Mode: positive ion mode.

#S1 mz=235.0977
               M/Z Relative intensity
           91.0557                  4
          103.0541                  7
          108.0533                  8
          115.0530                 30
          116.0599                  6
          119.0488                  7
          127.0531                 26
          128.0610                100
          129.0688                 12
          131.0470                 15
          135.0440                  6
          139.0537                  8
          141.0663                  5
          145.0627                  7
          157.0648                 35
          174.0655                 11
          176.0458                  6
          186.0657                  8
Ion formula C13H15O4+; adduct and structure open. Confidence 1.00. Observed at 4.7 min.
Peak formulas, by exact mass: 174.0655: C11H10O2+•; 157.0648: C11H9O+ loss of C2H6O3; 139.0537: C11H7+ loss of C2H8O4; 135.0440: C8H7O2+; 129.0688: C10H9+; 128.0610: C10H8+•; 127.0531: C10H7+; 119.0488: C8H7O+; 115.0530: C9H7+; 103.0541: C8H7+

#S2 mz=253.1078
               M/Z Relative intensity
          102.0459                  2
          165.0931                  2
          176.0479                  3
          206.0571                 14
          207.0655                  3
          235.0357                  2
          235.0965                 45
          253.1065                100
Ion C13H17O5+, likely [M+H]+ of C13H16O5; structure open. Confidence 0.87. Observed at 4.7 min.
Peak formulas, by exact mass: 253.1065: precursor; 235.0965: C13H15O4+ loss of H2O; 206.0571: C11H10O4+•

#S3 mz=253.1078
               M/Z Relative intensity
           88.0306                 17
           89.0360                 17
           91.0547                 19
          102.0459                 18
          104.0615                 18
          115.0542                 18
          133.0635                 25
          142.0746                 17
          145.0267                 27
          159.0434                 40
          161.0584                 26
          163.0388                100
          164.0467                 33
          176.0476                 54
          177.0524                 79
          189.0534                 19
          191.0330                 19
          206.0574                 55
Ion C13H17O5+, likely [M+H]+ of C13H16O5; structure open. Confidence 1.00. Observed at 4.8 min.
Peak formulas, by exact mass: 206.0574: C11H10O4+•; 191.0330: C10H7O4+ loss of C3H10O; 189.0534: C11H9O3+ loss of C2H8O2; 177.0524: C10H9O3+ loss of C3H8O2; 164.0467: C9H8O3+•; 163.0388: C9H7O3+ loss of C4H10O2; 161.0584: C10H9O2+ loss of C3H8O3; 159.0434: C10H7O2+ loss of C3H10O3; 133.0635: C9H9O+; 115.0542: C9H7+; 104.0615: C8H8+•; 102.0459: C8H6+•; 91.0547: C7H7+; 88.0306: C7H4+•
Chance of each structure for C13H16O5 [M+H]+: Methyl 3,4,5-trimethoxycinnamate, COC(=O)C=Cc1cc(OC)c(OC)c(OC)c1 17%; Sporulactone B, COc1cc(OC)c2c(c1C)C(C)(OC)OC2=O 4%; not listed 79%

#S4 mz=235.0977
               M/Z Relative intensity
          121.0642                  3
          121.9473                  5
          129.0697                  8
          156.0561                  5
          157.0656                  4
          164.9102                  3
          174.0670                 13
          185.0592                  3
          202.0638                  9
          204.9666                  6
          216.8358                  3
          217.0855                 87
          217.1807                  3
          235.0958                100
Ion formula C13H15O4+; adduct and structure open. Confidence 1.00. Observed at 4.8 min.
Peak formulas, by exact mass: 235.0958: precursor; 217.0855: C13H13O3+ loss of H2O; 174.0670: C11H10O2+•; 129.0697: C10H9+

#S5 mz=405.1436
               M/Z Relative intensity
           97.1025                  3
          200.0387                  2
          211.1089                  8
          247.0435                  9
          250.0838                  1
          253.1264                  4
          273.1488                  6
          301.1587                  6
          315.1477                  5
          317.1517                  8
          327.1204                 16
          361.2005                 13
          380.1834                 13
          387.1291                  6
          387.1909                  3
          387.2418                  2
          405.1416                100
Unknown. Observed at 4.8 min.

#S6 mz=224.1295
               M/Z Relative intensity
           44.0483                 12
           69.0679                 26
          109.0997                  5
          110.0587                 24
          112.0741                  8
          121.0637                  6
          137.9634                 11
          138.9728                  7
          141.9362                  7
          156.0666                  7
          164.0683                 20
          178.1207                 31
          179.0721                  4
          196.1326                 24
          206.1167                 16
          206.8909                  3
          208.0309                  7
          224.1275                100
Ion formula C12H18NO3+; adduct and structure open. Confidence 0.99. Observed at 4.9 min.
Peak formulas, by exact mass: 224.1275: precursor; 206.1167: C12H16NO2+ loss of H2O; 196.1326: C11H18NO2+ loss of CO; 178.1207: C11H16NO+ loss of CH2O2; 121.0637: C8H9O+; 112.0741: C6H10NO+; 110.0587: C6H8NO+; 109.0997: C8H13+; 44.0483: C2H6N+

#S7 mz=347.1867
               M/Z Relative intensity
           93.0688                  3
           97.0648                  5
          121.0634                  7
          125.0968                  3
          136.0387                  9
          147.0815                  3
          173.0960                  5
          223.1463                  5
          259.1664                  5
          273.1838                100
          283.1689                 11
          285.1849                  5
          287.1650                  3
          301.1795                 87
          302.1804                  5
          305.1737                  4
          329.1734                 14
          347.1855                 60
Ion C20H27O5+, likely [M+H]+ of C20H26O5; structure open. Confidence 0.84. Observed at 4.9 min.
Peak formulas, by exact mass: 347.1855: precursor; 329.1734: C20H25O4+ loss of H2O; 301.1795: C19H25O3+ loss of CH2O2; 285.1849: C19H25O2+ loss of CH2O3; 283.1689: C19H23O2+ loss of CH2O2 + H2O; 273.1838: C18H25O2+ loss of C2H2O3; 259.1664: C17H23O2+ loss of C3H4O3; 223.1463: C17H19+; 173.0960: C12H13O+; 121.0634: C8H9O+; 97.0648: C6H9O+

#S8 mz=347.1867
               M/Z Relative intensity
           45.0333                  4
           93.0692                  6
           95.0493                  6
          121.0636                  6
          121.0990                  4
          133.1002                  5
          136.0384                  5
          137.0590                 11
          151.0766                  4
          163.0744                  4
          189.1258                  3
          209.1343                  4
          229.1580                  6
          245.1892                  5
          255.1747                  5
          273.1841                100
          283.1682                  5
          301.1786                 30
Ion formula C20H27O5+; adduct and structure open. Confidence 0.98. Observed at 4.9 min.
Peak formulas, by exact mass: 301.1786: C19H25O3+ loss of CH2O2; 283.1682: C19H23O2+ loss of CH2O2 + H2O; 273.1841: C18H25O2+ loss of C2H2O3; 245.1892: C17H25O+; 229.1580: C16H21O+; 137.0590: C8H9O2+; 133.1002: C10H13+; 121.0636: C8H9O+; 95.0493: C6H7O+; 93.0692: C7H9+

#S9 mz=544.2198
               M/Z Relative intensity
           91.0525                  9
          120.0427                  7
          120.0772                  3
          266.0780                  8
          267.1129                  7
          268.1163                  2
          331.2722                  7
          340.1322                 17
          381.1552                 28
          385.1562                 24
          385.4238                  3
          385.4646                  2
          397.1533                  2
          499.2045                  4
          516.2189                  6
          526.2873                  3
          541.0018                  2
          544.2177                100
No annotation. Observed at 4.9 min.

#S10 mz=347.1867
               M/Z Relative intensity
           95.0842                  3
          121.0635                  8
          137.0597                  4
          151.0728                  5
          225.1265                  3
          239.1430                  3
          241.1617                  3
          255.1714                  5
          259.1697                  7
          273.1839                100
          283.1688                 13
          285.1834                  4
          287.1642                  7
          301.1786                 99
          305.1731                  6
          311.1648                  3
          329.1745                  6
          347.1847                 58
Ion C20H27O5+, likely [M+H]+ of C20H26O5; structure open. Confidence 0.84. Observed at 4.9 min.
Peak formulas, by exact mass: 347.1847: precursor; 329.1745: C20H25O4+ loss of H2O; 305.1731: C18H25O4+ loss of C2H2O; 301.1786: C19H25O3+ loss of CH2O2; 287.1642: C18H23O3+ loss of C2H4O2; 285.1834: C19H25O2+ loss of CH2O3; 283.1688: C19H23O2+ loss of CH2O2 + H2O; 273.1839: C18H25O2+ loss of C2H2O3; 255.1714: C18H23O+ loss of C2H4O4; 137.0597: C8H9O2+; 121.0635: C8H9O+

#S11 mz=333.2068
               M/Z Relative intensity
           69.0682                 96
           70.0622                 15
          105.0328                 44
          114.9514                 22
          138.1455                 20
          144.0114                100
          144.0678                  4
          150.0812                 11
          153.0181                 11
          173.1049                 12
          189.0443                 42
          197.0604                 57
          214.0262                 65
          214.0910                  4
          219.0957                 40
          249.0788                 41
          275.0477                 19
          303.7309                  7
Unassigned. Observed at 4.9 min.

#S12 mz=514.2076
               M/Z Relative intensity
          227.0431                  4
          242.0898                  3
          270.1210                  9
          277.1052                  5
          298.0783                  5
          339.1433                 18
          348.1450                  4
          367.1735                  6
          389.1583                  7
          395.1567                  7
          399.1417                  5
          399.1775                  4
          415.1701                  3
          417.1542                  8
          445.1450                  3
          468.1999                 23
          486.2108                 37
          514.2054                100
Ion C26H29N5NaO5+, likely [M+Na]+ of C26H29N5O5; structure open. Likely class: Carboxylic acids and derivatives. This ion alone may not settle the call. Confidence 0.91. Observed at 4.9 min.
Peak formulas, by exact mass: 514.2054: precursor; 486.2108: C25H29N5NaO4+ loss of CO; 468.1999: C25H27N5NaO3+ loss of CH2O2; 417.1542: C23H21N4O4+ loss of C3H8NNaO; 415.1701: C22H24N4NaO3+ loss of C4H5NO2; 227.0431: C12H7N2O3+

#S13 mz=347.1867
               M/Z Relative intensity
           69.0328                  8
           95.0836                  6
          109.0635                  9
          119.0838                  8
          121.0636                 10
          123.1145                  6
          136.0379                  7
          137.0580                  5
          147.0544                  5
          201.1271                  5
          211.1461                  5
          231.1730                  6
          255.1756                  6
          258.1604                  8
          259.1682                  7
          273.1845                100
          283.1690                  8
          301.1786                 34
Ion C20H27O5+, likely [M+H]+ of C20H26O5; structure open. Confidence 0.88. Observed at 5.0 min.
Peak formulas, by exact mass: 301.1786: C19H25O3+ loss of CH2O2; 283.1690: C19H23O2+ loss of CH2O2 + H2O; 273.1845: C18H25O2+ loss of C2H2O3; 259.1682: C17H23O2+ loss of C3H4O3; 231.1730: C16H23O+; 211.1461: C16H19+; 201.1271: C14H17O+; 137.0580: C8H9O2+; 121.0636: C8H9O+; 119.0838: C9H11+; 109.0635: C7H9O+; 69.0328: C4H5O+

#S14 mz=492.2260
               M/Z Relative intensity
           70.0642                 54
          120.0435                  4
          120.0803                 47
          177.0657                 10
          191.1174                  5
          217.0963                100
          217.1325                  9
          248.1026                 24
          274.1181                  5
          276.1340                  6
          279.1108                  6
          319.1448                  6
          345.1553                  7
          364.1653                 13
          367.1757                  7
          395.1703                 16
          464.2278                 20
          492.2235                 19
Ion C26H30N5O5+, likely [M+H]+ of C26H29N5O5; structure open. Likely class: Carboxylic acids and derivatives. Confidence 0.98. Observed at 5.0 min.
Peak formulas, by exact mass: 492.2235: precursor; 464.2278: C25H30N5O4+ loss of CO; 279.1108: C17H15N2O2+; 217.1325: C13H17N2O+; 217.0963: C12H13N2O2+; 191.1174: C11H15N2O+; 177.0657: C9H9N2O2+; 120.0803: C8H10N+; 120.0435: C7H6NO+; 70.0642: C4H8N+
Chance of each structure for C26H29N5O5 [M+H]+: CC1NC(=O)CNC(=O)c2ccccc2NC(=O)C2CCCN2C(=O)C(Cc2ccccc2)NC1=O (in silico) 16%; not listed 84%

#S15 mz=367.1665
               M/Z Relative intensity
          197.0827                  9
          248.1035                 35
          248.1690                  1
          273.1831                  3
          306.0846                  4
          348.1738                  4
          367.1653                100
Not annotated. Observed at 5.0 min.

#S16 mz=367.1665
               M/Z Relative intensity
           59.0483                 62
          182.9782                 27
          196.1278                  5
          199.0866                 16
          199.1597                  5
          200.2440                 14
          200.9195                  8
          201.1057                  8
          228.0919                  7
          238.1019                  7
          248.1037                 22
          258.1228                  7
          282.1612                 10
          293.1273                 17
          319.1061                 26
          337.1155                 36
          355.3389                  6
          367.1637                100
Unassigned. Observed at 5.0 min.

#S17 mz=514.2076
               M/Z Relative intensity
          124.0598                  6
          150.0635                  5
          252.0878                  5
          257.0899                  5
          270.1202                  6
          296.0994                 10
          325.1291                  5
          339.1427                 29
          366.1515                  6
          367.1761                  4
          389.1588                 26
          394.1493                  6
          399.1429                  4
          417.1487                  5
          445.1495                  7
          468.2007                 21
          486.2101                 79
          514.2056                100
Ion C26H29N5NaO5+, likely [M+Na]+ of C26H29N5O5; structure open. Likely class: Carboxylic acids and derivatives. This ion alone may not settle the call. Confidence 0.91. Observed at 5.0 min.
Peak formulas, by exact mass: 514.2056: precursor; 486.2101: C25H29N5NaO4+ loss of CO; 445.1495: C24H21N4O5+ loss of C2H8NNa; 417.1487: C21H22N4NaO4+ loss of C5H7NO; 399.1429: C23H19N4O3+; 257.0899: C14H13N2O3+; 150.0635: C5H9N3NaO+; 124.0598: C3H10NO4+

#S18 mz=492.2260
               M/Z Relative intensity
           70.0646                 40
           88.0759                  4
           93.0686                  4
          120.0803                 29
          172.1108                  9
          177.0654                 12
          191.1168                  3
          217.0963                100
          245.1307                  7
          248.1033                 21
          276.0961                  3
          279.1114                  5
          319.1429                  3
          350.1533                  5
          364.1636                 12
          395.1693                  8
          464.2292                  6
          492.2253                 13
Ion C26H30N5O5+, likely [M+H]+ of C26H29N5O5; structure open. Likely class: Carboxylic acids and derivatives. Confidence 0.96. Observed at 5.0 min.
Peak formulas, by exact mass: 492.2253: precursor; 464.2292: C25H30N5O4+ loss of CO; 395.1693: C21H23N4O4+ loss of C5H7NO; 364.1636: C21H22N3O3+; 279.1114: C17H15N2O2+; 245.1307: C19H17+; 217.0963: C12H13N2O2+; 177.0654: C9H9N2O2+; 172.1108: C12H14N+; 120.0803: C8H10N+; 93.0686: C7H9+; 70.0646: C4H8N+
Chance of each structure for C26H29N5O5 [M+H]+: CC1NC(=O)CNC(=O)c2ccccc2NC(=O)C2CCCN2C(=O)C(Cc2ccccc2)NC1=O (in silico) 16%; not listed 84%

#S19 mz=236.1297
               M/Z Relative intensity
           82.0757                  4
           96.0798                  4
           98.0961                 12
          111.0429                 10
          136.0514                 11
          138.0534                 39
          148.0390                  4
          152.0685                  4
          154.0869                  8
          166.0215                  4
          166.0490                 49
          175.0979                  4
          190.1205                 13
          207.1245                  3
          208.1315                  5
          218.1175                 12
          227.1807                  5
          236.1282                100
Ion C13H18NO3+, likely [M+H]+ of C13H17NO3; structure open. Confidence 0.86. Observed at 5.0 min.
Peak formulas, by exact mass: 236.1282: precursor; 218.1175: C13H16NO2+ loss of H2O; 208.1315: C12H18NO2+ loss of CO; 190.1205: C12H16NO+ loss of CH2O2; 166.0490: C8H8NO3+ loss of C5H10; 148.0390: C8H6NO2+ loss of C5H12O; 138.0534: C7H8NO2+ loss of C6H10O; 136.0514: C8H8O2+•; 111.0429: C6H7O2+; 98.0961: C6H12N+; 96.0798: C6H10N+

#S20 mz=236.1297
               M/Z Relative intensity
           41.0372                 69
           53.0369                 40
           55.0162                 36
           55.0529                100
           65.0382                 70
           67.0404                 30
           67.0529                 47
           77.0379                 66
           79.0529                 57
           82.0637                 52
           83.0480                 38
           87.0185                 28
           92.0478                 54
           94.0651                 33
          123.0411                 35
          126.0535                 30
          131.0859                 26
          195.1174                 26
Ion C13H18NO3+, likely [M+H]+ of C13H17NO3; structure open. Confidence 0.95. Observed at 5.0 min.
Peak formulas, by exact mass: 126.0535: C6H8NO2+; 94.0651: C6H8N+; 83.0480: C5H7O+; 82.0637: C5H8N+; 79.0529: C6H7+; 77.0379: C6H5+; 67.0529: C5H7+; 65.0382: C5H5+; 55.0529: C4H7+

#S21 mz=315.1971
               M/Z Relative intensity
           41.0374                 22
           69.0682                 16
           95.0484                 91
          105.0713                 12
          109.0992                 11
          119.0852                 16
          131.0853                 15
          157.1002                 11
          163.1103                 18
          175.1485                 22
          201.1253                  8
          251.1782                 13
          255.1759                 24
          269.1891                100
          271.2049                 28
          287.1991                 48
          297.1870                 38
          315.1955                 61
Ion formula C20H27O3+; adduct and structure open. Confidence 1.00. Observed at 5.0 min.
Peak formulas, by exact mass: 315.1955: precursor; 287.1991: C19H27O2+ loss of CO; 271.2049: C19H27O+ loss of CO2; 269.1891: C19H25O+ loss of CH2O2; 251.1782: C19H23+ loss of CH2O2 + H2O; 201.1253: C14H17O+; 163.1103: C11H15O+; 157.1002: C12H13+; 131.0853: C10H11+; 119.0852: C9H11+; 95.0484: C6H7O+; 41.0374: C3H5+

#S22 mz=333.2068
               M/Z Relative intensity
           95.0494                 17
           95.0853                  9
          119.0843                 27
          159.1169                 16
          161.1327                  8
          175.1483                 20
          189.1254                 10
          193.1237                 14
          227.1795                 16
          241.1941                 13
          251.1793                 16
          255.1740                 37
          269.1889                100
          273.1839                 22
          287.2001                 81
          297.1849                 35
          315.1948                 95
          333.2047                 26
Ion formula C20H29O4+; adduct and structure open. Confidence 1.00. Observed at 5.1 min.
Peak formulas, by exact mass: 333.2047: precursor; 315.1948: C20H27O3+ loss of H2O; 297.1849: C20H25O2+ loss of 2 H2O; 287.2001: C19H27O2+ loss of CH2O2; 273.1839: C18H25O2+ loss of C2H4O2; 269.1889: C19H25O+ loss of CH2O2 + H2O; 255.1740: C18H23O+ loss of C2H6O3; 251.1793: C19H23+ loss of CH6O4; 241.1941: C18H25+ loss of C2H4O4; 189.1254: C13H17O+; 119.0843: C9H11+; 95.0853: C7H11+; 95.0494: C6H7O+

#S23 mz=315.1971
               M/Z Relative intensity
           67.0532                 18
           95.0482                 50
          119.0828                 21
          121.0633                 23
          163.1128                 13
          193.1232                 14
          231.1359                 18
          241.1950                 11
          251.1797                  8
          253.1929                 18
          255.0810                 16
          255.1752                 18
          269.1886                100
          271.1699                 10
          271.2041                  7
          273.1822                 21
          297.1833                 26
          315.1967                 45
Ion formula C20H27O3+; adduct and structure open. Confidence 1.00. Observed at 5.1 min.
Peak formulas, by exact mass: 315.1967: precursor; 297.1833: C20H25O2+ loss of H2O; 273.1822: C18H25O2+ loss of C2H2O; 271.2041: C19H27O+ loss of CO2; 269.1886: C19H25O+ loss of CH2O2; 253.1929: C19H25+ loss of CH2O3; 241.1950: C18H25+ loss of C2H2O3; 231.1359: C15H19O2+ loss of C5H8O; 121.0633: C8H9O+; 95.0482: C6H7O+; 67.0532: C5H7+

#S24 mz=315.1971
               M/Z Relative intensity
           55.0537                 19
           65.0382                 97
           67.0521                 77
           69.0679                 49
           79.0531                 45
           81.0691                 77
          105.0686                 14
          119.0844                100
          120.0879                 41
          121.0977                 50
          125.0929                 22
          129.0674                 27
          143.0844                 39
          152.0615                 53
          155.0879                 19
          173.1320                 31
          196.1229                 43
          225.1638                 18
Ion C20H27O3+, likely [M+H]+ of C20H26O3; structure open. Likely class: Prenol lipids. Confidence 0.91. Observed at 5.1 min.
Peak formulas, by exact mass: 225.1638: C17H21+ loss of C3H6O3; 196.1229: C15H16+•; 173.1320: C13H17+; 152.0615: C12H8+•; 143.0844: C11H11+; 119.0844: C9H11+; 105.0686: C8H9+; 81.0691: C6H9+; 79.0531: C6H7+; 65.0382: C5H5+; 55.0537: C4H7+
Chance of each structure for C20H26O3 [M+H]+: 4-Oxoretinoic acid, CC(C=CC1=C(C)C(=O)CCC1(C)C)=CC=CC(C)=CC(=O)O 41%; not listed 59%

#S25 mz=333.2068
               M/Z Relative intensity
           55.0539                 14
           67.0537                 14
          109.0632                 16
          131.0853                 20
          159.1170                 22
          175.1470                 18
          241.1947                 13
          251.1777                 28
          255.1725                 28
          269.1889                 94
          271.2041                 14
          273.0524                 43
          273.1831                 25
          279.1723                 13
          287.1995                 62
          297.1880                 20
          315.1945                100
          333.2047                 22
Ion formula C20H29O4+; adduct and structure open. Confidence 1.00. Observed at 5.1 min.
Peak formulas, by exact mass: 333.2047: precursor; 315.1945: C20H27O3+ loss of H2O; 287.1995: C19H27O2+ loss of CH2O2; 279.1723: C20H23O+ loss of 3 H2O; 273.1831: C18H25O2+ loss of C2H4O2; 271.2041: C19H27O+ loss of CH2O3; 269.1889: C19H25O+ loss of CH2O2 + H2O; 255.1725: C18H23O+ loss of C2H6O3; 251.1777: C19H23+ loss of CH6O4; 241.1947: C18H25+ loss of C2H4O4; 175.1470: C13H19+; 131.0853: C10H11+; 109.0632: C7H9O+; 67.0537: C5H7+; 55.0539: C4H7+

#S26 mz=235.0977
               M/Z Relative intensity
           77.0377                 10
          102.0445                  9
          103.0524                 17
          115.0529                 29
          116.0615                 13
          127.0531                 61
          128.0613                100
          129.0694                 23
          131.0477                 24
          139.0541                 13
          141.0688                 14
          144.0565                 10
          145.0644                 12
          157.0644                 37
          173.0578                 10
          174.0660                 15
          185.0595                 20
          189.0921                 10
Ion C13H15O4+, likely [M+H]+ of C13H14O4; structure open. Confidence 0.95. Observed at 5.1 min.
Peak formulas, by exact mass: 185.0595: C12H9O2+ loss of CH6O2; 174.0660: C11H10O2+•; 173.0578: C11H9O2+ loss of C2H6O2; 157.0644: C11H9O+ loss of C2H6O3; 145.0644: C10H9O+ loss of C3H6O3; 141.0688: C11H9+ loss of C2H6O4; 139.0541: C11H7+ loss of C2H8O4; 131.0477: C9H7O+; 129.0694: C10H9+; 128.0613: C10H8+•; 127.0531: C10H7+; 116.0615: C9H8+•; 115.0529: C9H7+; 77.0377: C6H5+

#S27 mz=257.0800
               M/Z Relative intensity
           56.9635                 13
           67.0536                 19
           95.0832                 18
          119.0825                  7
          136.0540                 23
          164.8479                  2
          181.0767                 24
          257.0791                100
Not annotated. Observed at 5.1 min.

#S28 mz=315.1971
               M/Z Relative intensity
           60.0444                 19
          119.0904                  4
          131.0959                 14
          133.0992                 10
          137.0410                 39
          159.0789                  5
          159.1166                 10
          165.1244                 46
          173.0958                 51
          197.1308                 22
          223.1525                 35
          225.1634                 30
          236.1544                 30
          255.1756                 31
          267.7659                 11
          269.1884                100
Ion formula C20H27O3+; adduct and structure open. Confidence 0.98. Observed at 5.1 min.
Peak formulas, by exact mass: 269.1884: C19H25O+ loss of CH2O2; 236.1544: C18H20+•; 225.1634: C17H21+ loss of C3H6O3; 197.1308: C15H17+; 173.0958: C12H13O+; 159.1166: C12H15+; 159.0789: C11H11O+

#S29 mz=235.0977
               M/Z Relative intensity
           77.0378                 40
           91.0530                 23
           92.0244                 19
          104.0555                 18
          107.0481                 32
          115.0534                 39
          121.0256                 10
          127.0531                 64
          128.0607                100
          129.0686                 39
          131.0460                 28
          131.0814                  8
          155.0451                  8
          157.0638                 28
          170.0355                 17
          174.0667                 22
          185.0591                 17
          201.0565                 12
Ion formula C13H15O4+; adduct and structure open. Confidence 1.00. Observed at 5.1 min.
Peak formulas, by exact mass: 185.0591: C12H9O2+ loss of CH6O2; 174.0667: C11H10O2+•; 170.0355: C11H6O2+•; 157.0638: C11H9O+ loss of C2H6O3; 129.0686: C10H9+; 128.0607: C10H8+•; 127.0531: C10H7+; 115.0534: C9H7+; 107.0481: C7H7O+; 92.0244: C6H4O+•; 91.0530: C7H7+; 77.0378: C6H5+

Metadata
Species: Aspergillus parvulus
Instrument: 6545 Q-TOF LC/MS
Medium: malt extract autolysate agar (Oxoid)
Strain: IBT 22039
Setting: agar plate screening
Study: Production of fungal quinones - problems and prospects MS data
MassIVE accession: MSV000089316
